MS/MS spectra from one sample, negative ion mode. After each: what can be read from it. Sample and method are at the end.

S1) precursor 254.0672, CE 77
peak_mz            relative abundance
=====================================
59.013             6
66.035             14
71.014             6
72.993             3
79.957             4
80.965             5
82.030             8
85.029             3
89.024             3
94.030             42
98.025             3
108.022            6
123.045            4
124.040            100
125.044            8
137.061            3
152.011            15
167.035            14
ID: Ion formula probably C11H12NO6-. (p = 0.79). RT = 860 s.
Annotated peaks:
  59.013: C2H3O2-
  66.035: C4H4N-
  71.014: C3H3O2-
  82.030: C4H4NO-
  94.030: C5H4NO-
  124.040: C6H6NO2-
  152.011: C7H4O4-•
  167.035: C8H7O4-

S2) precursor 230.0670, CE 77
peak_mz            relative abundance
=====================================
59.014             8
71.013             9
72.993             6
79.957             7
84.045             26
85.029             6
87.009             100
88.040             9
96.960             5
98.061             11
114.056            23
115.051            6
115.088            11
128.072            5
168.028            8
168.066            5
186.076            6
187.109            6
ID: Likely formula C9H13NO6 ([M-H]-, ion C9H12NO6-). Class: Carboxylic acids and derivatives. (p = 0.97). RT = 863 s.
Annotated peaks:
  59.014: C2H3O2-
  71.013: C3H3O2-
  72.993: C2HO3-
  84.045: C4H6NO-
  85.029: C4H5O2-
  87.009: C3H3O3-
  88.040: C3H6NO2-
  98.061: C5H8NO-
  114.056: C5H8NO2-
  128.072: C6H10NO2-
  168.066: C8H10NO3-
  186.076: C8H12NO4-

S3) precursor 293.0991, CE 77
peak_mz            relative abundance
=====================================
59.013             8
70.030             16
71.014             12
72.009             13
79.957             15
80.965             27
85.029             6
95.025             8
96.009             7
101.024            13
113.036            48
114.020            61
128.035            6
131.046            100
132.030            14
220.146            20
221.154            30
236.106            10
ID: Likely formula C10H18N2O8 ([M-H]-, ion C10H17N2O8-). (p = 0.96). RT = 864 s.
Annotated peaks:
  59.013: C2H3O2-
  70.030: C3H4NO-
  71.014: C3H3O2-
  72.009: C2H2NO2-
  85.029: C4H5O2-
  95.025: C4H3N2O-
  96.009: C4H2NO2-
  101.024: C4H5O3-
  113.036: C4H5N2O2-
  114.020: C4H4NO3-
  128.035: C5H6NO3-
  131.046: C4H7N2O3-
  132.030: C4H6NO4-

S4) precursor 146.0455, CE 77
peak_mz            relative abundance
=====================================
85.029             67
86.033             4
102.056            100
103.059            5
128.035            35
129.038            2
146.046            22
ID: Ion formula C5H8NO4-; adduct and structure open. (p = 0.91). RT = 866 s.
Annotated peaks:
  85.029: C4H5O2-
  102.056: C4H8NO2-
  128.035: C5H6NO3-
  146.046: C5H8NO4- precursor

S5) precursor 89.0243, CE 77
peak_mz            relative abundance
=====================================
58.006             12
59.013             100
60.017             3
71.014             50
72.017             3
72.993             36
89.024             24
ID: Ion formula C3H5O3-; adduct and structure open. Class: Organooxygen compounds. (p = 1.00). RT = 866 s.
Annotated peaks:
  59.013: C2H3O2-
  71.014: C3H3O2-
  72.993: C2HO3-
  89.024: C3H5O3- precursor

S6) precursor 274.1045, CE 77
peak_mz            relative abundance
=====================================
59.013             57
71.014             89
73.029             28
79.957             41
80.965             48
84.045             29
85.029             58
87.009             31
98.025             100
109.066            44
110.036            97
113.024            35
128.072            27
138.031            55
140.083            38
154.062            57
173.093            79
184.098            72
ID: Ion C10H16N3O6-; neutral C10H17N3O6, RDBE 4; structure open. RT = 871 s.
Annotated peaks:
  59.013: C2H3O2-
  71.014: C3H3O2-
  73.029: C3H5O2-
  84.045: C4H6NO-
  85.029: C4H5O2-
  87.009: C3H3O3-
  98.025: C4H4NO2-
  109.066: C7H9O-
  110.036: C4H4N3O-
  113.024: C5H5O3-
  128.072: C6H10NO2-
  138.031: C5H4N3O2-
  140.083: C6H10N3O-
  154.062: C6H8N3O2-
  173.093: C7H13N2O3-
  184.098: C9H14NO3-

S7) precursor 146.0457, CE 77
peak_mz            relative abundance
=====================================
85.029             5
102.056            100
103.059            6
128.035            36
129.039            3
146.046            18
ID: Ion formula C5H8NO4-; adduct and structure open. Class: Carboxylic acids and derivatives. (p = 1.00). RT = 874 s.
Annotated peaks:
  85.029: C4H5O2-
  102.056: C4H8NO2-
  128.035: C5H6NO3-
  146.046: C5H8NO4- precursor

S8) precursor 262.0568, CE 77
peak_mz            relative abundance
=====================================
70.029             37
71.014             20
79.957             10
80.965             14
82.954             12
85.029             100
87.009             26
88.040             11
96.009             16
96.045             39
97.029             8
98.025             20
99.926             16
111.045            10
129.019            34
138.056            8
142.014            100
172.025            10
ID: Ion formula C9H12NO8-; adduct and structure open. (p = 0.95). RT = 875 s.
Annotated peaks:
  70.029: C3H4NO-
  71.014: C3H3O2-
  85.029: C4H5O2-
  87.009: C3H3O3-
  88.040: C3H6NO2-
  96.009: C4H2NO2-
  96.045: C5H6NO-
  97.029: C5H5O2-
  98.025: C4H4NO2-
  111.045: C6H7O2-
  129.019: C5H5O4-
  138.056: C7H8NO2-
  142.014: C5H4NO4-
  172.025: C6H6NO5-

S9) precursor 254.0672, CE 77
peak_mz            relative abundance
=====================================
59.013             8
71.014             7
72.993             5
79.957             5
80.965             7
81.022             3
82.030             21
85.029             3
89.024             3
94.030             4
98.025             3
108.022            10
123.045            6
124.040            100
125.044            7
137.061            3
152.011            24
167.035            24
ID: Ion formula probably C11H12NO6-. (p = 0.79). RT = 875 s.
Annotated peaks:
  59.013: C2H3O2-
  71.014: C3H3O2-
  72.993: C2HO3-
  82.030: C4H4NO-
  94.030: C5H4NO-
  108.022: C6H4O2-•
  123.045: C7H7O2-
  124.040: C6H6NO2-
  152.011: C7H4O4-•
  167.035: C8H7O4-

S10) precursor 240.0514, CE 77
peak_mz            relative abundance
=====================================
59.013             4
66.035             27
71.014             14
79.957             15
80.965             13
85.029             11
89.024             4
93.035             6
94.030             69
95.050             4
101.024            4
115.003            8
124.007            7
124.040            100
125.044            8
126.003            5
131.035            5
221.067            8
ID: Likely formula C10H11NO6 ([M-H]-, ion C10H10NO6-). Class: Carboxylic acids and derivatives. (p = 0.92). RT = 875 s.
Annotated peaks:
  59.013: C2H3O2-
  66.035: C4H4N-
  71.014: C3H3O2-
  85.029: C4H5O2-
  89.024: C3H5O3-
  93.035: C6H5O-
  94.030: C5H4NO-
  115.003: C4H3O4-
  124.040: C6H6NO2-
  131.035: C5H7O4-
Chance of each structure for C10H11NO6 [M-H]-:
  O=Cc1ccc(CO)n1C(CC(=O)O)C(=O)O (in silico), p=0.16
  O=C(O)CC(C(=O)O)n1cccc1C(=O)CO (in silico), p=0.03
  something else, p=0.81

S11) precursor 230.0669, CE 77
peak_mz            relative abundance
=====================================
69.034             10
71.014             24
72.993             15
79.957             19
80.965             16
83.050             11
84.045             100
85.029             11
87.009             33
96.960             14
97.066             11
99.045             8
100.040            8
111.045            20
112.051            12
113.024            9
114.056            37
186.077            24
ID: Likely formula C9H13NO6 ([M-H]-, ion C9H12NO6-). (p = 0.89). RT = 878 s.
Annotated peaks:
  69.034: C4H5O-
  71.014: C3H3O2-
  72.993: C2HO3-
  83.050: C5H7O-
  84.045: C4H6NO-
  85.029: C4H5O2-
  87.009: C3H3O3-
  97.066: C6H9O-
  99.045: C5H7O2-
  100.040: C4H6NO2-
  111.045: C6H7O2-
  113.024: C5H5O3-
  114.056: C5H8NO2-
  186.077: C8H12NO4-

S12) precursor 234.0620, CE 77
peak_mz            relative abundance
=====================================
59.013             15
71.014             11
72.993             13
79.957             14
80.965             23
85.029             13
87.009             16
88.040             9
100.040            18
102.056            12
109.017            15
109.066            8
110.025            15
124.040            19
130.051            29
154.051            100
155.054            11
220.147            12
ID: Likely formula C8H13NO7 ([M-H]-, ion C8H12NO7-). (p = 0.97). RT = 878 s.
Annotated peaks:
  59.013: C2H3O2-
  71.014: C3H3O2-
  72.993: C2HO3-
  85.029: C4H5O2-
  87.009: C3H3O3-
  88.040: C3H6NO2-
  100.040: C4H6NO2-
  102.056: C4H8NO2-
  109.017: C5H3NO2-•
  109.066: C7H9O-
  110.025: C5H4NO2-
  124.040: C6H6NO2-
  130.051: C5H8NO3-
  154.051: C7H8NO3-

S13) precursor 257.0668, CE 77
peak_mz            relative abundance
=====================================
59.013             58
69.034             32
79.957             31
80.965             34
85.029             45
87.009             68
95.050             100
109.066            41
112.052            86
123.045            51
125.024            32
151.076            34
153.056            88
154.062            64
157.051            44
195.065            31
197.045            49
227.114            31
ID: Ion formula C11H13O7-; adduct and structure open. (p = 1.00). RT = 882 s.
Annotated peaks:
  59.013: C2H3O2-
  69.034: C4H5O-
  85.029: C4H5O2-
  87.009: C3H3O3-
  95.050: C6H7O-
  109.066: C7H9O-
  123.045: C7H7O2-
  125.024: C6H5O3-
  151.076: C9H11O2-
  153.056: C8H9O3-
  157.051: C7H9O4-
  195.065: C10H11O4-
  197.045: C9H9O5-

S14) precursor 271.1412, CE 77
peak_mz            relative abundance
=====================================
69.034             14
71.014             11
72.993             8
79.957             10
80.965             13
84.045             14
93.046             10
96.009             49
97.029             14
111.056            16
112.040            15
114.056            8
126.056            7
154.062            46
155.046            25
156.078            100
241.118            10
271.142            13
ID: Ion formula C11H19N4O4-; adduct and structure open. Class: Carboxylic acids and derivatives. (p = 0.93). RT = 882 s.
Annotated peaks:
  69.034: C4H5O-
  71.014: C3H3O2-
  72.993: C2HO3-
  84.045: C4H6NO-
  93.046: C5H5N2-
  96.009: C4H2NO2-
  97.029: C5H5O2-
  111.056: C5H7N2O-
  112.040: C5H6NO2-
  114.056: C5H8NO2-
  126.056: C6H8NO2-
  154.062: C6H8N3O2-
  155.046: C6H7N2O3-
  156.078: C6H10N3O2-
  271.142: C11H19N4O4- precursor

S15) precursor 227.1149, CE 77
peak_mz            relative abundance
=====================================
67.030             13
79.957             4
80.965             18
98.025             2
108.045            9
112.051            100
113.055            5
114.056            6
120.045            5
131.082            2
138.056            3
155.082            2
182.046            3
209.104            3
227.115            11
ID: Level 4: C9H15N4O3-. RT = 885 s.
Annotated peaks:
  67.030: C3H3N2-
  108.045: C6H6NO-
  112.051: C4H6N3O-
  120.045: C7H6NO-
  227.115: C9H15N4O3- precursor

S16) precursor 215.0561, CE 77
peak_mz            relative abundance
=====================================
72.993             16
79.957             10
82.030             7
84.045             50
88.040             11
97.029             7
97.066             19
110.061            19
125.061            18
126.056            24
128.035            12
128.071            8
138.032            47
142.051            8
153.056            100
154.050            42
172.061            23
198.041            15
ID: Ion formula C9H11O6-; adduct and structure open. (p = 0.97). RT = 886 s.
Annotated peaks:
  72.993: C2HO3-
  97.029: C5H5O2-
  97.066: C6H9O-
  125.061: C7H9O2-
  138.032: C7H6O3-•
  153.056: C8H9O3-

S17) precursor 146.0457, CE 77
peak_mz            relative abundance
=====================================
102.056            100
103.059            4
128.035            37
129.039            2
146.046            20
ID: Ion formula C5H8NO4-; adduct and structure open. Class: Carboxylic acids and derivatives. (p = 1.00). RT = 888 s.
Annotated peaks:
  102.056: C4H8NO2-
  128.035: C5H6NO3-
  146.046: C5H8NO4- precursor

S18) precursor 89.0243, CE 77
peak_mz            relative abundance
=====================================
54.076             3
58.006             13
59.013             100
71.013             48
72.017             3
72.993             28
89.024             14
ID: Ion formula C3H5O3-; adduct and structure open. Class: Organooxygen compounds. (p = 1.00). RT = 888 s.
Annotated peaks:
  59.013: C2H3O2-
  71.013: C3H3O2-
  72.993: C2HO3-
  89.024: C3H5O3- precursor

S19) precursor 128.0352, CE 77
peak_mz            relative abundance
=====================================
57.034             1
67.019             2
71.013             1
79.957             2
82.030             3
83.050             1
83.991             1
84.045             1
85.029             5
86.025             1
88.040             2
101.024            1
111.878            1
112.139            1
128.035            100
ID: Ion formula C5H6NO3-; adduct and structure open. (p = 1.00). RT = 889 s.
Annotated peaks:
  57.034: C3H5O-
  67.019: C4H3O-
  71.013: C3H3O2-
  82.030: C4H4NO-
  84.045: C4H6NO-
  85.029: C4H5O2-
  86.025: C3H4NO2-
  101.024: C4H5O3-
  128.035: C5H6NO3- precursor

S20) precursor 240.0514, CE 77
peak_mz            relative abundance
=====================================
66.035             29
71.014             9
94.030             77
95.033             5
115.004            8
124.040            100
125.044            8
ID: Likely formula C10H11NO6 ([M-H]-, ion C10H10NO6-). Class: Carboxylic acids and derivatives. (p = 0.98). RT = 889 s.
Annotated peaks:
  66.035: C4H4N-
  71.014: C3H3O2-
  94.030: C5H4NO-
  115.004: C4H3O4-
  124.040: C6H6NO2-
Chance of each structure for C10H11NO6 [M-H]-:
  O=Cc1ccc(CO)n1C(CC(=O)O)C(=O)O (in silico), p=0.16
  O=C(O)CC(C(=O)O)n1cccc1C(=O)CO (in silico), p=0.03
  something else, p=0.81

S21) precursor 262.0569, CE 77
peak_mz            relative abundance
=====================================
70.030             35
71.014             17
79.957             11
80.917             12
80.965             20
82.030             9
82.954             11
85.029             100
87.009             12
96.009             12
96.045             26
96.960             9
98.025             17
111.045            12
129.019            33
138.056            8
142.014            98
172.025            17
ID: Ion formula C9H12NO8-; adduct and structure open. (p = 0.95). RT = 890 s.
Annotated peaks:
  70.030: C3H4NO-
  71.014: C3H3O2-
  82.030: C4H4NO-
  85.029: C4H5O2-
  87.009: C3H3O3-
  96.009: C4H2NO2-
  96.045: C5H6NO-
  98.025: C4H4NO2-
  111.045: C6H7O2-
  129.019: C5H5O4-
  138.056: C7H8NO2-
  142.014: C5H4NO4-
  172.025: C6H6NO5-

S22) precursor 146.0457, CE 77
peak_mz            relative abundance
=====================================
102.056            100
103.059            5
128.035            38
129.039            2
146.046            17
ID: Ion formula C5H8NO4-; adduct and structure open. Class: Carboxylic acids and derivatives. (p = 1.00). RT = 895 s.
Annotated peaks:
  102.056: C4H8NO2-
  128.035: C5H6NO3-
  146.046: C5H8NO4- precursor

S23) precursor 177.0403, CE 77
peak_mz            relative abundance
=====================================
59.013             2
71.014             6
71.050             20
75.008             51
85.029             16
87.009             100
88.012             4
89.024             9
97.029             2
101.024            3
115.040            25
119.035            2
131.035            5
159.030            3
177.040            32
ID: Ion formula C6H9O6-; adduct and structure open. (p = 1.00). RT = 899 s.
Annotated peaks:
  71.014: C3H3O2-
  71.050: C4H7O-
  75.008: C2H3O3-
  85.029: C4H5O2-
  87.009: C3H3O3-
  89.024: C3H5O3-
  115.040: C5H7O3-
  131.035: C5H7O4-
  177.040: C6H9O6- precursor

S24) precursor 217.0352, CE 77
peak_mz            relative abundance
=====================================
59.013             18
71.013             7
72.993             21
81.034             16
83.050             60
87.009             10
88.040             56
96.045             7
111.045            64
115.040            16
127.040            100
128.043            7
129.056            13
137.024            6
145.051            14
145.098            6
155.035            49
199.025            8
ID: Likely formula C8H10O7 ([M-H]-, ion C8H9O7-). (p = 0.94). RT = 900 s.
Annotated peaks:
  59.013: C2H3O2-
  71.013: C3H3O2-
  72.993: C2HO3-
  81.034: C5H5O-
  83.050: C5H7O-
  87.009: C3H3O3-
  111.045: C6H7O2-
  115.040: C5H7O3-
  127.040: C6H7O3-
  129.056: C6H9O3-
  137.024: C7H5O3-
  145.051: C6H9O4-
  155.035: C7H7O4-
  199.025: C8H7O6-
Chance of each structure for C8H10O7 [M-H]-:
  1-hydroxypent-2-ene-1,2,5-tricarboxylic acid, O=C(O)CCC=C(C(=O)O)C(O)C(=O)O, p=0.10
  O=C(O)CCC(CC(=O)C(=O)O)C(=O)O (in silico), p=0.06
  3-(carboxymethyl)-2-oxohexanedioic acid, O=C(O)CCC(CC(=O)O)C(=O)C(=O)O, p=0.05
  O=C1CCC(CC(O)C(=O)O)(C(=O)O)O1 (in silico), p=0.03
  something else, p=0.76

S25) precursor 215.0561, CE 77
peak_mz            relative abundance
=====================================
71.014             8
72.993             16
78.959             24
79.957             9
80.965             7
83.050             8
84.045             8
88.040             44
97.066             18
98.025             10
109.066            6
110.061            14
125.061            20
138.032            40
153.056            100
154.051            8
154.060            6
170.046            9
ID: Ion formula C9H11O6-; adduct and structure open. (p = 0.97). RT = 900 s.
Annotated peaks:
  71.014: C3H3O2-
  72.993: C2HO3-
  83.050: C5H7O-
  97.066: C6H9O-
  109.066: C7H9O-
  125.061: C7H9O2-
  138.032: C7H6O3-•
  153.056: C8H9O3-

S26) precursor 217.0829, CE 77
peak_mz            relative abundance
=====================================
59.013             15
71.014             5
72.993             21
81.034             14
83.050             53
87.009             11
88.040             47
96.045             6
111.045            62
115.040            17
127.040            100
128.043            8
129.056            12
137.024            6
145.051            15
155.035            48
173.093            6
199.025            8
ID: Likely formula C8H14N2O5 ([M-H]-, ion C8H13N2O5-). (p = 0.99). RT = 901 s.
Annotated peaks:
  59.013: C2H3O2-
  71.014: C3H3O2-
  72.993: C2HO3-
  81.034: C5H5O-
  83.050: C5H7O-
  87.009: C3H3O3-
  88.040: C3H6NO2-
  96.045: C5H6NO-
  111.045: C6H7O2-
  115.040: C5H7O3-
  127.040: C6H7O3-
  129.056: C6H9O3-
  137.024: C7H5O3-
  145.051: C6H9O4-
  155.035: C7H7O4-
  173.093: C7H13N2O3-

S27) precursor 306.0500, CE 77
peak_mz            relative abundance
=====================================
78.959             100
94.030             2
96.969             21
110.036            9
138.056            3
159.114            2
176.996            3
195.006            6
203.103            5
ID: Neutral formula C9H14N3O7P ([M-H]-); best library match 2'-deoxycytidine 5'-monophosphate, SMILES Nc1ccn(C2CC(O)C(COP(=O)(O)O)O2)c(=O)n1. No standard was run, so an isomer is possible. (Nucleosides, nucleotides, and analogues > Pyrimidine nucleotides). RT = 901 s.
Annotated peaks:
  78.959: O3P- metaphosphate
  96.969: H2O4P- dihydrogen phosphate
  110.036: C4H4N3O-
  176.996: C5H6O5P-
  195.006: C5H8O6P-

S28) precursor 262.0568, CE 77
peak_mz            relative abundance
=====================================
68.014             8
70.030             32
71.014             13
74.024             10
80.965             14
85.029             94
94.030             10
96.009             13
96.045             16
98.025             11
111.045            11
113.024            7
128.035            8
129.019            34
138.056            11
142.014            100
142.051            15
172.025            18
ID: Ion formula C9H12NO8-; adduct and structure open. (p = 0.95). RT = 904 s.
Annotated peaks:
  68.014: C3H2NO-
  70.030: C3H4NO-
  71.014: C3H3O2-
  74.024: C2H4NO2-
  85.029: C4H5O2-
  94.030: C5H4NO-
  96.009: C4H2NO2-
  96.045: C5H6NO-
  98.025: C4H4NO2-
  111.045: C6H7O2-
  113.024: C5H5O3-
  128.035: C5H6NO3-
  129.019: C5H5O4-
  138.056: C7H8NO2-
  142.014: C5H4NO4-
  142.051: C6H8NO3-
  172.025: C6H6NO5-

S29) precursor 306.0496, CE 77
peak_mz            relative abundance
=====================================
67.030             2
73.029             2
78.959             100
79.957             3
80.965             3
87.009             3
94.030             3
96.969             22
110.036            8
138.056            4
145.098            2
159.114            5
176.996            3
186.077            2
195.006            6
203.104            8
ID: Tentative: 2'-deoxycytidine 5'-monophosphate (C9H14N3O7P, [M-H]-), Nc1ccn(C2CC(O)C(COP(=O)(O)O)O2)c(=O)n1, or a close isomer. Class: Pyrimidine nucleotides. RT = 904 s.
Annotated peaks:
  78.959: O3P-
  96.969: H2O4P-
  110.036: C4H4N3O-
  176.996: C5H6O5P-
  195.006: C5H8O6P-

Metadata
Organism listed for the study: Mus musculus
MS platform: Thermo Q Exactive Orbitrap
Sample metadata: material: Feces; chromatography: HILIC; Merck SeQuant ZIC-pHILIC (150 x 2.1mm,5um)
Study: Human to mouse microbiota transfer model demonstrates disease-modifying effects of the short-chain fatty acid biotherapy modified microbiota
